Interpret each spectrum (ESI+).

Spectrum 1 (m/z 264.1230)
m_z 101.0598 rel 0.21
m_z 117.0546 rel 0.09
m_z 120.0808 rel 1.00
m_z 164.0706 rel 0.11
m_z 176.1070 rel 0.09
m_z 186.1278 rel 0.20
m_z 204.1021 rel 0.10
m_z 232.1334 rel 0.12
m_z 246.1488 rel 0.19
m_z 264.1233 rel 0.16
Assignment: The ion is C14H18NO4+. Confidence 0.98. RT = 3.3 min.
Fragment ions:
  101.0598 C5H9O2+ loss of C9H9NO2
  117.0546 C5H9O3+ loss of C9H9NO
  120.0808 C8H10N+ loss of C6H8O4
  164.0706 C9H10NO2+ loss of C5H8O2
  176.1070 C11H14NO+ loss of C3H4O3
  186.1278 C13H16N+ loss of CH2O4
  204.1021 C12H14NO2+ loss of C2H4O2
  264.1233 precursor

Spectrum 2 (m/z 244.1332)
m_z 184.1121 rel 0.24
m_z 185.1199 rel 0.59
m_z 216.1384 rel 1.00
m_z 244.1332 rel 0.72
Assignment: The ion is C15H18NO2+. Confidence 0.99. RT = 3.3 min.
Fragment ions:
  184.1121 C13H14N+ loss of C2H4O2
  185.1199 C13H15N+•
  216.1384 C14H18NO+ loss of CO
  244.1332 precursor

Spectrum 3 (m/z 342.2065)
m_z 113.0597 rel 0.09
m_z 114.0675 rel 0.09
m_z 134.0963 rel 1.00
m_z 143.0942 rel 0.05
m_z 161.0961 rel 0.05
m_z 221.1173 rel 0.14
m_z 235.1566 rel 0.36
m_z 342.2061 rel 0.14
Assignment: The ion is C21H28NO3+. Confidence 0.99. RT = 3.3 min.
Fragment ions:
  113.0597 C6H9O2+
  134.0963 C9H12N+
  161.0961 C11H13O+ loss of C10H15NO2
  221.1173 C13H17O3+ loss of C8H11N
  235.1566 C14H21NO2+•
  342.2061 precursor

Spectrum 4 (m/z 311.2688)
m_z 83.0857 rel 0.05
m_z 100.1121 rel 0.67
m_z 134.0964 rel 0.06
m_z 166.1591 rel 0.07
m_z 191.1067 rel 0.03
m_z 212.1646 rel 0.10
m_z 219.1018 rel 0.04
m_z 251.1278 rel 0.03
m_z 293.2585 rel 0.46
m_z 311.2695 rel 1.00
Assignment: The ion is C18H35N2O2+. Confidence 1.00. RT = 3.3 min.
Fragment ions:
  83.0857 C6H11+
  100.1121 C6H14N+
  134.0964 C9H12N+ loss of C9H23NO2
  166.1591 C11H20N+ loss of C7H15NO2
  212.1646 C12H22NO2+ loss of C6H13N
  293.2585 C18H33N2O+ loss of H2O
  311.2695 precursor

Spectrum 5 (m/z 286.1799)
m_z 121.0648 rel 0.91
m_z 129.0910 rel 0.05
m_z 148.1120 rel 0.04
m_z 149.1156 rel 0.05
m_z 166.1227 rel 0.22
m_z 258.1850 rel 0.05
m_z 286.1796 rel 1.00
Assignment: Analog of FA 8:3 amide of tyramine; mass difference +28.0313, +C2H4. Formula C18H23NO2, [M+H]+. Most simply C2H4 more (chain two carbons longer, or two methyls), position undetermined. The formula is firmer than the structure. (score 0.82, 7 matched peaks). RT = 3.3 min.
Fragment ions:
  121.0648 C8H9O+ loss of C10H15NO
  148.1120 C10H14N+ loss of C8H10O2
  166.1227 C10H16NO+ loss of C8H8O
  286.1796 precursor

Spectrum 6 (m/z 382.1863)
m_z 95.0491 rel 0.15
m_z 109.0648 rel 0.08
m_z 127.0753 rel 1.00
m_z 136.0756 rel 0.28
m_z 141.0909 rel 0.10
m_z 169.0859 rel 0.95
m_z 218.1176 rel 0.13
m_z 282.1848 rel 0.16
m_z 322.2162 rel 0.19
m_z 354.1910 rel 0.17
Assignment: The ion is C19H28NO7+. Confidence 0.99. RT = 3.3 min.
Fragment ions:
  95.0491 C6H7O+
  109.0648 C7H9O+
  127.0753 C7H11O2+
  136.0756 C8H10NO+
  141.0909 C8H13O2+
  169.0859 C9H13O3+
  218.1176 C13H16NO2+ loss of C6H12O5
  354.1910 C18H28NO6+ loss of CO

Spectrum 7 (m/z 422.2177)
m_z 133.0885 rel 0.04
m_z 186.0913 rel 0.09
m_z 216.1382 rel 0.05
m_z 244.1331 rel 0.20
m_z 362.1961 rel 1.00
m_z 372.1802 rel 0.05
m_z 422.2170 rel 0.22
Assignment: The ion is C22H32NO7+. Confidence 0.98. RT = 3.4 min.
Fragment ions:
  186.0913 C12H12NO+
  216.1382 C14H18NO+
  244.1331 C15H18NO2+ loss of C7H14O5
  362.1961 C20H28NO5+ loss of C2H4O2
  372.1802 C21H26NO5+ loss of CH6O2
  422.2170 precursor

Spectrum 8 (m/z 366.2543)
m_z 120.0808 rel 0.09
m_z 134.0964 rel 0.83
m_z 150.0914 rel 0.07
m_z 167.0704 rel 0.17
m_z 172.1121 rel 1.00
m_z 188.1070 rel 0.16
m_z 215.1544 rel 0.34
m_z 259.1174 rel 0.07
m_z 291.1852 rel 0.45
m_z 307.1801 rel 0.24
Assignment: The ion is C23H32N3O+. Confidence 0.93. RT = 3.4 min.
Fragment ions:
  120.0808 C8H10N+
  134.0964 C9H12N+
  150.0914 C9H12NO+
  172.1121 C12H14N+ loss of C11H18N2O
  188.1070 C12H14NO+ loss of C11H18N2
  215.1544 C14H19N2+ loss of C9H13NO
  291.1852 C20H23N2+ loss of C3H9NO
  307.1801 C20H23N2O+ loss of C3H9N

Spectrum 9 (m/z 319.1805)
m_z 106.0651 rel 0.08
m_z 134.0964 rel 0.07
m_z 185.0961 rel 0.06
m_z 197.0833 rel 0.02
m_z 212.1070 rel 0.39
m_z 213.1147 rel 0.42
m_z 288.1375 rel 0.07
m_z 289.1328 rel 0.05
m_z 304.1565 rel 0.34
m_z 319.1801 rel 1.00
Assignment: C21H23N2O+; most likely C21H22N2O as [M+H]+. No structure assigned. Confidence 0.86. RT = 3.4 min.
Fragment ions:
  106.0651 C7H8N+
  134.0964 C9H12N+ loss of C12H11NO
  185.0961 C13H13O+ loss of C8H10N2
  212.1070 C14H14NO+ loss of C7H9N
  213.1147 C14H15NO+•
  288.1375 C20H18NO+ loss of CH5N
  289.1328 C19H17N2O+ loss of C2H6
  304.1565 C20H20N2O+•
  319.1801 precursor

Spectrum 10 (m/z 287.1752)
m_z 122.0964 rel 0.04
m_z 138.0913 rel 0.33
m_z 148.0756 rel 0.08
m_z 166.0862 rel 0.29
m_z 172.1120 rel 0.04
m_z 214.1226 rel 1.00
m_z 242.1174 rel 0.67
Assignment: C17H23N2O2+; most likely C17H22N2O2 as [M+H]+. No structure assigned. Class: Benzene and substituted derivatives. Confidence 0.87. RT = 3.4 min.
Fragment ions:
  122.0964 C8H12N+ loss of C9H11NO2
  138.0913 C8H12NO+ loss of C9H11NO
  148.0756 C9H10NO+ loss of C8H13NO
  166.0862 C9H12NO2+ loss of C8H11N
  172.1120 C12H14N+ loss of C5H9NO2
  214.1226 C14H16NO+ loss of C3H7NO
  242.1174 C15H16NO2+ loss of C2H7N
Chance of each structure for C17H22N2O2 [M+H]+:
  11% Cc1cccc(N(C)C(=O)C23CC(C(=O)N(C)C)(C2)C3)c1 (in silico)
  89% something else

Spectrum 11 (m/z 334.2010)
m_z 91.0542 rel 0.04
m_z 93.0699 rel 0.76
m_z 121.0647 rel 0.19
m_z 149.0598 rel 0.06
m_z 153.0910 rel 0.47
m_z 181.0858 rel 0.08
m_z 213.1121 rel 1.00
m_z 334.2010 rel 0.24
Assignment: Ion formula probably C19H28NO4+. Confidence 0.79. RT = 3.5 min.
Fragment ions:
  91.0542 C7H7+
  93.0699 C7H9+
  121.0647 C8H9O+
  149.0598 C9H9O2+ loss of C10H19NO2
  153.0910 C9H13O2+ loss of C10H15NO2
  181.0858 C10H13O3+ loss of C9H15NO
  213.1121 C11H17O4+ loss of C8H11N
  334.2010 precursor

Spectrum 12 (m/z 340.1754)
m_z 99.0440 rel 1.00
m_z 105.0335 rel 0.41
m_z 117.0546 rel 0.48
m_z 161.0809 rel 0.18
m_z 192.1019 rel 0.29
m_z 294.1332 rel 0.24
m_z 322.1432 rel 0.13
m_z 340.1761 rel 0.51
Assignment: The ion is C17H26NO6+. Confidence 0.99. RT = 3.5 min.
Fragment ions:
  99.0440 C5H7O2+
  105.0335 C7H5O+
  117.0546 C5H9O3+
  161.0809 C7H13O4+ loss of C10H13NO2
  192.1019 C11H14NO2+ loss of C6H12O4
  294.1332 C15H20NO5+ loss of C2H6O
  340.1761 precursor

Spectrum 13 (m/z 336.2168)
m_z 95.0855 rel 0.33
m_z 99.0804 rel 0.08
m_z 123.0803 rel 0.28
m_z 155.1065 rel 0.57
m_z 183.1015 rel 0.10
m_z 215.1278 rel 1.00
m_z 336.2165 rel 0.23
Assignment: The ion is C19H30NO4+. Confidence 0.99. RT = 3.5 min.
Fragment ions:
  95.0855 C7H11+
  99.0804 C6H11O+
  123.0803 C8H11O+
  155.1065 C9H15O2+ loss of C10H15NO2
  183.1015 C10H15O3+ loss of C9H15NO
  215.1278 C11H19O4+ loss of C8H11N
  336.2165 precursor

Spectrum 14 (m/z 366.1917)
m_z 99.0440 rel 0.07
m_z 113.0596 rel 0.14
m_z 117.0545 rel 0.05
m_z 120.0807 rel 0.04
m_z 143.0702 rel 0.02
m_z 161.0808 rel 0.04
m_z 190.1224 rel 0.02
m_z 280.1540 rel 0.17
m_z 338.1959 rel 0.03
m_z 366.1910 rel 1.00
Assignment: Ion formula probably C19H28NO6+. Confidence 0.69. RT = 3.5 min.
Fragment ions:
  99.0440 C5H7O2+
  113.0596 C6H9O2+
  117.0545 C5H9O3+
  120.0807 C8H10N+
  143.0702 C7H11O3+
  161.0808 C7H13O4+
  190.1224 C12H16NO+ loss of C7H12O5
  280.1540 C15H22NO4+ loss of C4H6O2
  338.1959 C18H28NO5+ loss of CO
  366.1910 precursor

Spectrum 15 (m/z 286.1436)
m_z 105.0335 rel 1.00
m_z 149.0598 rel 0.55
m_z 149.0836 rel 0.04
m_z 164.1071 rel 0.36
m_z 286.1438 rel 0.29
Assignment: C17H20NO3+; most likely C17H19NO3 as [M+H]+. No structure assigned. Confidence 0.96. RT = 3.5 min.
Fragment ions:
  105.0335 C7H5O+ loss of C10H15NO2
  149.0598 C9H9O2+ loss of C8H11NO
  164.1071 C10H14NO+ loss of C7H6O2
  286.1438 precursor

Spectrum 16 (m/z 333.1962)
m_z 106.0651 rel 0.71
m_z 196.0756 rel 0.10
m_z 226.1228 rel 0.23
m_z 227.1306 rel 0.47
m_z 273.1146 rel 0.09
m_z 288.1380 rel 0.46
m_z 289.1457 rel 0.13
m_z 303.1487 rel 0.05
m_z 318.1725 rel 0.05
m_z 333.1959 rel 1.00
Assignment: Ion formula probably C22H25N2O+. Confidence 0.68. RT = 3.5 min.
Fragment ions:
  106.0651 C7H8N+
  196.0756 C13H10NO+ loss of C9H15N
  226.1228 C15H16NO+ loss of C7H9N
  227.1306 C15H17NO+•
  273.1146 C19H15NO+•
  288.1380 C20H18NO+ loss of C2H7N
  289.1457 C20H19NO+•
  303.1487 C20H19N2O+ loss of C2H6
  333.1959 precursor

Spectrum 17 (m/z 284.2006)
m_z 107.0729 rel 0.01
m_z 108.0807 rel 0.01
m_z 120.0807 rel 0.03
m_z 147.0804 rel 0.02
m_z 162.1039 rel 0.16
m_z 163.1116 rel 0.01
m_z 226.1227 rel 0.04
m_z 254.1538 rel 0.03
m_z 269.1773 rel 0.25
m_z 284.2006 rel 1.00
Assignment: The ion is C19H26NO+. Class: Benzene and substituted derivatives. Confidence 0.93. RT = 3.5 min.
Fragment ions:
  108.0807 C7H10N+ loss of C12H16O
  120.0807 C8H10N+ loss of C11H16O
  147.0804 C10H11O+ loss of C9H15N
  162.1039 C11H14O+•
  163.1116 C11H15O+ loss of C8H11N
  226.1227 C15H16NO+ loss of C4H10
  254.1538 C17H20NO+ loss of C2H6
  269.1773 C18H23NO+•
  284.2006 precursor

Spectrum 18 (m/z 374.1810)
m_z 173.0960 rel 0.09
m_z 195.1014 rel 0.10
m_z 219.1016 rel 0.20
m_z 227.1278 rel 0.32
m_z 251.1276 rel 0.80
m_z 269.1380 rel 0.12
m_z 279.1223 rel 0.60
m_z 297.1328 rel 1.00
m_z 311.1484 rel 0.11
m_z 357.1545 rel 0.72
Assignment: C17H28NO8+; most likely C17H24O8 as [M+NH4]+. No structure assigned. Confidence 0.99. RT = 3.5 min.
Fragment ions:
  173.0960 C12H13O+
  195.1014 C11H15O3+ loss of C6H13NO5
  227.1278 C12H19O4+ loss of C5H9NO4
  251.1276 C14H19O4+ loss of C3H9NO4
  269.1380 C14H21O5+ loss of C3H7NO3
  279.1223 C15H19O5+ loss of C2H9NO3
  297.1328 C15H21O6+ loss of C2H7NO2
  311.1484 C16H23O6+ loss of CH5NO2
  357.1545 C17H25O8+ loss of NH3

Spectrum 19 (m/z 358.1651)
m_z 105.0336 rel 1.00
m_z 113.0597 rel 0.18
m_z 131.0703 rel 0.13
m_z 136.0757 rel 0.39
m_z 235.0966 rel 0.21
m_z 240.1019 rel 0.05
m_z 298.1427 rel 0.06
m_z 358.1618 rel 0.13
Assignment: Ion formula probably C20H24NO5+. Confidence 0.84. RT = 3.6 min.
Fragment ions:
  105.0336 C7H5O+
  113.0597 C6H9O2+
  131.0703 C6H11O3+
  136.0757 C8H10NO+
  235.0966 C13H15O4+ loss of C7H9NO
  240.1019 C15H14NO2+ loss of C5H10O3
  298.1427 C18H20NO3+ loss of C2H4O2
  358.1618 precursor

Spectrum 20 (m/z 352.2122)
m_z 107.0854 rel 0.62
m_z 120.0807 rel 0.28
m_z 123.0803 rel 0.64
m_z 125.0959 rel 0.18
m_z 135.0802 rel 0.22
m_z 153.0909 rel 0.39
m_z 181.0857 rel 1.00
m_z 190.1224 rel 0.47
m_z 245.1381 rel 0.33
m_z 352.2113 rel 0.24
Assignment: C19H30NO5+; most likely C19H29NO5 as [M+H]+. No structure assigned. Confidence 0.98. RT = 3.6 min.
Fragment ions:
  107.0854 C8H11+
  120.0807 C8H10N+
  123.0803 C8H11O+
  125.0959 C8H13O+
  135.0802 C9H11O+
  153.0909 C9H13O2+ loss of C10H17NO3
  181.0857 C10H13O3+ loss of C9H17NO2
  190.1224 C12H16NO+ loss of C7H14O4
  245.1381 C12H21O5+ loss of C7H9N
  352.2113 precursor

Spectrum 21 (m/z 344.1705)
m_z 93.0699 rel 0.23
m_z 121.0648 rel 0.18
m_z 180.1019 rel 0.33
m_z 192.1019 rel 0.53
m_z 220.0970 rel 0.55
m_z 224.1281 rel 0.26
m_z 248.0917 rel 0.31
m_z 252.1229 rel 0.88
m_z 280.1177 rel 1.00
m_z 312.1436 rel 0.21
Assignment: C16H26NO7+; most likely C16H25NO7 as [M+H]+. No structure assigned. Confidence 0.96. RT = 3.6 min.
Fragment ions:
  93.0699 C7H9+
  121.0648 C8H9O+
  180.1019 C10H14NO2+ loss of C6H12O5
  192.1019 C11H14NO2+ loss of C5H12O5
  224.1281 C12H18NO3+ loss of C4H8O4
  248.0917 C13H14NO4+ loss of C3H12O3
  252.1229 C13H18NO4+ loss of C3H8O3
  280.1177 C14H18NO5+ loss of C2H8O2
  312.1436 C15H22NO6+ loss of CH4O

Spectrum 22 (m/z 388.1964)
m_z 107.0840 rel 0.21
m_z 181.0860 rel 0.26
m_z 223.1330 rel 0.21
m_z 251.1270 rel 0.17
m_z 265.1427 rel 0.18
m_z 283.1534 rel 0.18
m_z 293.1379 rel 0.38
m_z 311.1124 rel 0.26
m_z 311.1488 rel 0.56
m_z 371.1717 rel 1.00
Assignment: Ion formula probably C18H30NO8+. Confidence 0.57. RT = 3.6 min.
Fragment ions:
  181.0860 C10H13O3+
  223.1330 C13H19O3+ loss of C5H11NO5
  251.1270 C14H19O4+ loss of C4H11NO4
  265.1427 C15H21O4+ loss of C3H9NO4
  283.1534 C15H23O5+ loss of C3H7NO3
  293.1379 C16H21O5+ loss of C2H9NO3
  311.1124 C15H19O7+ loss of C3H11NO
  311.1488 C16H23O6+ loss of C2H7NO2
  371.1717 C18H27O8+ loss of NH3

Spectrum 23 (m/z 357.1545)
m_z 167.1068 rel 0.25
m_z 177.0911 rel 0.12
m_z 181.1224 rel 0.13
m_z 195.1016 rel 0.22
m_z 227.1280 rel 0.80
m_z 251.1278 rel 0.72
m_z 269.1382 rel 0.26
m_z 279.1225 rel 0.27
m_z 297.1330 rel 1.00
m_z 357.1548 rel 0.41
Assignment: The ion is C17H25O8+. Confidence 0.94. Co-elutes with scan 18, which gives this ion as a fragment: possibly formed in the source. RT = 3.6 min.
Fragment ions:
  167.1068 C10H15O2+ loss of C7H10O6
  177.0911 C11H13O2+ loss of C6H12O6
  181.1224 C11H17O2+ loss of C6H8O6
  195.1016 C11H15O3+ loss of C6H10O5
  227.1280 C12H19O4+ loss of C5H6O4
  251.1278 C14H19O4+ loss of C3H6O4
  269.1382 C14H21O5+ loss of C3H4O3
  279.1225 C15H19O5+ loss of C2H6O3
  297.1330 C15H21O6+ loss of C2H4O2
  357.1548 precursor

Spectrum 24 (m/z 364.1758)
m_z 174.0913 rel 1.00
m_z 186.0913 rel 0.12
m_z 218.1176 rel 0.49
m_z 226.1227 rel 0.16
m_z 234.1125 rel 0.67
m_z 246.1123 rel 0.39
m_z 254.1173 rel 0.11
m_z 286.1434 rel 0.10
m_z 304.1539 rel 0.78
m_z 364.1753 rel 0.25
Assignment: The ion is C19H26NO6+. Confidence 0.98. RT = 3.6 min.
Fragment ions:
  174.0913 C11H12NO+ loss of C8H14O5
  186.0913 C12H12NO+ loss of C7H14O5
  218.1176 C13H16NO2+ loss of C6H10O4
  226.1227 C15H16NO+ loss of C4H10O5
  234.1125 C13H16NO3+ loss of C6H10O3
  246.1123 C14H16NO3+ loss of C5H10O3
  254.1173 C16H16NO2+ loss of C3H10O4
  286.1434 C17H20NO3+ loss of C2H6O3
  304.1539 C17H22NO4+ loss of C2H4O2
  364.1753 precursor

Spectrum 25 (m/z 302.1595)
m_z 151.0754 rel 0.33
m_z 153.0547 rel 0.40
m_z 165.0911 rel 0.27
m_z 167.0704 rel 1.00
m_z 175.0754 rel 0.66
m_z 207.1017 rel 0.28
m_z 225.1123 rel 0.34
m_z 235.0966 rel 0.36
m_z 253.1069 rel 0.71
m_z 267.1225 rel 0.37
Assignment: C14H24NO6+; most likely C14H20O6 as [M+NH4]+. No structure assigned. Confidence 0.99. RT = 3.6 min.
Fragment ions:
  151.0754 C9H11O2+ loss of C5H13NO4
  153.0547 C8H9O3+ loss of C6H15NO3
  165.0911 C10H13O2+ loss of C4H11NO4
  167.0704 C9H11O3+ loss of C5H13NO3
  175.0754 C11H11O2+ loss of C3H13NO4
  207.1017 C12H15O3+ loss of C2H9NO3
  225.1123 C12H17O4+ loss of C2H7NO2
  235.0966 C13H15O4+ loss of CH9NO2
  253.1069 C13H17O5+ loss of CH7NO
  267.1225 C14H19O5+ loss of H2O + NH3

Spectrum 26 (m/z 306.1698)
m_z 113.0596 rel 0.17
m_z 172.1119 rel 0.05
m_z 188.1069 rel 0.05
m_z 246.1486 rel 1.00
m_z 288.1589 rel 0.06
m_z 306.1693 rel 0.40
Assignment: The ion is C17H24NO4+. Confidence 0.99. RT = 3.6 min.
Fragment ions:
  113.0596 C6H9O2+ loss of C11H15NO2
  172.1119 C12H14N+ loss of C5H10O4
  188.1069 C12H14NO+ loss of C5H10O3
  246.1486 C15H20NO2+ loss of C2H4O2
  288.1589 C17H22NO3+ loss of H2O
  306.1693 precursor

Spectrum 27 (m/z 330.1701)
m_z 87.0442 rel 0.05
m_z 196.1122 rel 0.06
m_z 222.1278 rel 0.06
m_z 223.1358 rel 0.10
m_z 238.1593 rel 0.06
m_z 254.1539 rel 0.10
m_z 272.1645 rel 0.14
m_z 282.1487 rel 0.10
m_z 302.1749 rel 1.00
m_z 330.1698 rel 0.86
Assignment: C19H24NO4+; most likely C19H23NO4 as [M+H]+. No structure assigned. Confidence 0.72. RT = 3.6 min.
Fragment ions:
  87.0442 C4H7O2+
  196.1122 C14H14N+ loss of C5H10O4
  222.1278 C16H16N+ loss of C3H8O4
  238.1593 C17H20N+ loss of C2H4O4
  254.1539 C17H20NO+ loss of C2H4O3
  272.1645 C17H22NO2+ loss of C2H2O2
  282.1487 C18H20NO2+ loss of CH4O2
  302.1749 C18H24NO3+ loss of CO
  330.1698 precursor

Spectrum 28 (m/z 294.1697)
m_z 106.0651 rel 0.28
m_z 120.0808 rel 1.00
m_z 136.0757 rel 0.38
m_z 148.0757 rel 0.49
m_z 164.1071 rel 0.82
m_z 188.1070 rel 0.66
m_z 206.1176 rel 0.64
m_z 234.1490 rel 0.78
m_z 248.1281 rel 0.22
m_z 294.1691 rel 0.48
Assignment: The ion is C16H24NO4+. Confidence 0.99. RT = 3.7 min.
Fragment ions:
  106.0651 C7H8N+ loss of C9H16O4
  120.0808 C8H10N+ loss of C8H14O4
  136.0757 C8H10NO+ loss of C8H14O3
  148.0757 C9H10NO+ loss of C7H14O3
  164.1071 C10H14NO+ loss of C6H10O3
  188.1070 C12H14NO+ loss of C4H10O3
  206.1176 C12H16NO2+ loss of C4H8O2
  234.1490 C14H20NO2+ loss of C2H4O2
  248.1281 C14H18NO3+ loss of C2H6O
  294.1691 precursor

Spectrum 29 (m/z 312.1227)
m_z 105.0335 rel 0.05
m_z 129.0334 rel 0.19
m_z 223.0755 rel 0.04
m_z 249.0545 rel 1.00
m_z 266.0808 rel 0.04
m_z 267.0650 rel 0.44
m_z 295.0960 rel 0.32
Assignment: The ion is C18H18NO4+. Confidence 0.93. RT = 3.7 min.
Fragment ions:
  105.0335 C7H5O+
  129.0334 C9H5O+ loss of C9H13NO3
  223.0755 C15H11O2+ loss of C3H7NO2
  249.0545 C16H9O3+ loss of C2H9NO
  266.0808 C16H12NO3+ loss of C2H6O
  267.0650 C16H11O4+ loss of C2H7N
  295.0960 C18H15O4+ loss of NH3

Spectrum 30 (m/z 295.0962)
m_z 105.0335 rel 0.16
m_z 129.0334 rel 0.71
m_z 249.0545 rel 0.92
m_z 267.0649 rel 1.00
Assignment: C18H15O4+; most likely C18H14O4 as [M+H]+. No structure assigned. Confidence 0.98. RT = 3.7 min.
Fragment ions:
  105.0335 C7H5O+ loss of C11H10O3
  129.0334 C9H5O+ loss of C9H10O3
  249.0545 C16H9O3+ loss of C2H6O
  267.0649 C16H11O4+ loss of C2H4
Chance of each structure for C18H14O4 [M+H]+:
  44% ethyl 4-oxo-2-phenylchromene-3-carboxylate, CCOC(=O)c1c(-c2ccccc2)oc2ccccc2c1=O
  5% ethyl [2-(3-phenylprop-2-ynoyl)phenyl] carbonate, CCOC(=O)Oc1ccccc1C(=O)C#Cc1ccccc1
  51% something else

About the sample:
Organism: Homo sapiens
Mass spectrometer: Q Exactive
Study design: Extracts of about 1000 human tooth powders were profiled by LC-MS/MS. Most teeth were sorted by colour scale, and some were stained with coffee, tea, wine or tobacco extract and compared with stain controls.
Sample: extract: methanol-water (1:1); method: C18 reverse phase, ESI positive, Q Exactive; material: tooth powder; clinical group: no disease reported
Data set: phase2 1000 teeth
Keywords: Teeth, Stains
